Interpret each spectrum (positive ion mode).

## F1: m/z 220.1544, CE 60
mz 58.066 abund 100 C3H8N+
mz 98.097 abund 16 C6H12N+
mz 116.107 abund 5 C6H14NO+
mz 220.153 abund 5 C10H22NO4+ precursor
mz 156.969 abund 5
mz 90.948 abund 3
mz 133.954 abund 3
mz 72.938 abund 3
ID: Ion formula C10H22NO4+; adduct and structure open. It comes off at 12.2 min.

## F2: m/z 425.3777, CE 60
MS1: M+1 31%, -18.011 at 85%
mz 81.071 abund 100 C6H9+
mz 95.086 abund 57 C7H11+
mz 67.055 abund 51 C5H7+
mz 91.055 abund 45 C7H7+
mz 93.070 abund 43 C7H9+
mz 107.086 abund 41 C8H11+
mz 79.055 abund 41 C6H7+
mz 105.070 abund 40 C8H9+
mz 55.055 abund 35 C4H7+
mz 69.071 abund 35 C5H9+
ID: Ion formula C30H49O+; adduct and structure open. It comes off at 12.3 min.

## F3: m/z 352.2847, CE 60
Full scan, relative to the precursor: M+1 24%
mz 67.055 abund 100 C5H7+
mz 70.066 abund 80 C4H8N+
mz 81.071 abund 61 C6H9+
mz 79.055 abund 54 C6H7+
mz 55.055 abund 47 C4H7+
mz 91.055 abund 35 C7H7+
mz 94.066 abund 31 C6H8N+
mz 126.128 abund 29 C8H16N+
mz 82.066 abund 29 C5H8N+
mz 252.196 abund 27 C15H26NO2+
ID: Ion formula C21H38NO3+; adduct and structure open. It comes off at 12.4 min.

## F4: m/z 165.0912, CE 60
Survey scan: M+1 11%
mz 165.091 abund 100 C10H13O2+ precursor
mz 137.096 abund 38 C9H13O+ loss of CO
mz 67.055 abund 33 C5H7+ loss of C5H6O2
mz 122.073 abund 26 C8H10O+•
mz 124.087 abund 26
mz 91.055 abund 21 C7H7+ loss of C3H6O2
mz 107.050 abund 21 C7H7O+ loss of C3H6O
mz 109.102 abund 18 C8H13+ loss of C2O2
mz 119.086 abund 18 C9H11+ loss of CH2O2
mz 55.055 abund 15 C4H7+
ID: Ion formula C10H13O2+; adduct and structure open. It comes off at 12.5 min.
Possible structures for C10H12O2 [M+H]+ (probability): Duroquinone, CC1=C(C)C(=O)C(C)=C(C)C1=O 30%; something else 70%

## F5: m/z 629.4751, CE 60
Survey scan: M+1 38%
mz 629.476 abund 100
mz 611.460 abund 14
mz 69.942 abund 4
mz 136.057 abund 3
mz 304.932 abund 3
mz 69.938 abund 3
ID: Unassigned. It comes off at 12.5 min.

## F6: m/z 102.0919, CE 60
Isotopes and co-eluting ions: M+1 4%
mz 102.092 abund 100 C5H12NO+ precursor
mz 58.066 abund 41 C3H8N+ loss of C2H4O
mz 74.097 abund 8 C4H12N+ loss of CO
mz 61.040 abund 3
mz 72.082 abund 2 C4H10N+ loss of CH2O
mz 56.050 abund 2 C3H6N+ loss of C2H6O
mz 60.045 abund 1
mz 84.081 abund 1
mz 61.049 abund 1
mz 74.061 abund 1
ID: Ion formula C5H12NO+; adduct and structure open. It comes off at 12.6 min.

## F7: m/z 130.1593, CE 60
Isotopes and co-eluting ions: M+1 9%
mz 130.159 abund 100 C8H20N+ precursor
mz 57.071 abund 10 C4H9+ loss of C4H11N
mz 113.964 abund 2
mz 87.004 abund 1
mz 85.102 abund 1 C6H13+ loss of C2H7N
mz 124.950 abund 1
mz 96.010 abund 1
mz 58.066 abund 1 C3H8N+ loss of C5H12
ID: Ion formula C8H20N+; adduct and structure open. Likely class: Organonitrogen compounds. It comes off at 12.6 min.

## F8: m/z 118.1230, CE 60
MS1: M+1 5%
mz 118.123 abund 100 C6H16NO+ precursor
mz 100.113 abund 63 C6H14N+ loss of H2O
mz 72.082 abund 48 C4H10N+ loss of C2H6O
mz 74.097 abund 15 C4H12N+ loss of C2H4O
mz 58.066 abund 9 C3H8N+ loss of C3H8O
mz 73.029 abund 4
mz 95.050 abund 3
mz 91.055 abund 3
mz 101.116 abund 1
ID: C6H15NO, seen as [M+H]+; assigned to N,N-Diethylethanolamine, CCN(CC)CCO. Likely class: Organonitrogen compounds. It comes off at 12.6 min.
Possible structures for C6H15NO [M+H]+ (probability): N,N-Diethylethanolamine, CCN(CC)CCO 96%; something else 4%

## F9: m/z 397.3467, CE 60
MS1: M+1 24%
mz 119.086 abund 100 C9H11+
mz 67.055 abund 81 C5H7+
mz 95.086 abund 80 C7H11+
mz 91.055 abund 72 C7H7+
mz 93.070 abund 71 C7H9+
mz 81.071 abund 70 C6H9+
mz 55.055 abund 69 C4H7+
mz 105.070 abund 67 C8H9+
mz 109.102 abund 59 C8H13+
mz 79.055 abund 54 C6H7+
ID: Ion formula C28H45O+; adduct and structure open. It comes off at 12.7 min.
Possible structures for C28H44O [M+H]+ (probability): Vitamin D2, C=C1CCC(O)CC1=CC=C1CCCC2(C)C1CCC2C(C)C=CC(C)C(C)C 19%; C=C1C(=O)CCCCC1=CC=C1CCCC2(C)C1CCC2C(C)CCCC(C)C 4%; something else 77%

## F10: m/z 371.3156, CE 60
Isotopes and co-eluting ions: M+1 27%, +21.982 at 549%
mz 55.055 abund 100 C4H7+
mz 101.060 abund 90 C5H9O2+
mz 129.055 abund 57 C6H9O3+
mz 147.065 abund 54
mz 57.071 abund 46 C4H9+ (*CCCC)
mz 83.050 abund 45 C5H7O+
mz 71.086 abund 39 C5H11+
mz 111.045 abund 37 C6H7O2+
mz 59.050 abund 20 C3H7O+
mz 91.058 abund 12
ID: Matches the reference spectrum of Di(2-ethylhexyl) adipate. Formula C22H42O4, ion [M+H]+, structure CCCCC(CC)COC(=O)CCCCC(=O)OCC(CC)CCCC. Compound class: Lipids and lipid-like molecules / Fatty Acyls. It comes off at 12.7 min.

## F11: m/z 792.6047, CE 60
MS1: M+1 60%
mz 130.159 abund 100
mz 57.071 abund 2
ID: Unknown. It comes off at 12.7 min.

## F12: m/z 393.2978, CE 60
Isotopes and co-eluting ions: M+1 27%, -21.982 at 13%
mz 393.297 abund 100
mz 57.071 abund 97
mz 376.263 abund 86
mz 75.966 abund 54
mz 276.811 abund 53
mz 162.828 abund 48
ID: No confident match or formula. It comes off at 12.9 min.

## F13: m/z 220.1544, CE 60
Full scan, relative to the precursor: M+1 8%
mz 58.066 abund 100 C3H8N+
mz 98.097 abund 12 C6H12N+
mz 116.107 abund 5 C6H14NO+
mz 220.154 abund 4 C10H22NO4+ precursor
mz 204.112 abund 3
ID: Ion formula C10H22NO4+; adduct and structure open. It comes off at 13.0 min.

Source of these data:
Instrument: Thermo Q Exactive Orbitrap
Preparation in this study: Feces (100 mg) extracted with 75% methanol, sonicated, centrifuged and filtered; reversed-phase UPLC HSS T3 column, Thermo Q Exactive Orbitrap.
Run type: pooled QC
Run details: material: Feces; chromatography: Reversed phase; ACQUITY UPLC HSS T3 (100 x 2.1mm, 1.8um); duration: 2 weeks
Study: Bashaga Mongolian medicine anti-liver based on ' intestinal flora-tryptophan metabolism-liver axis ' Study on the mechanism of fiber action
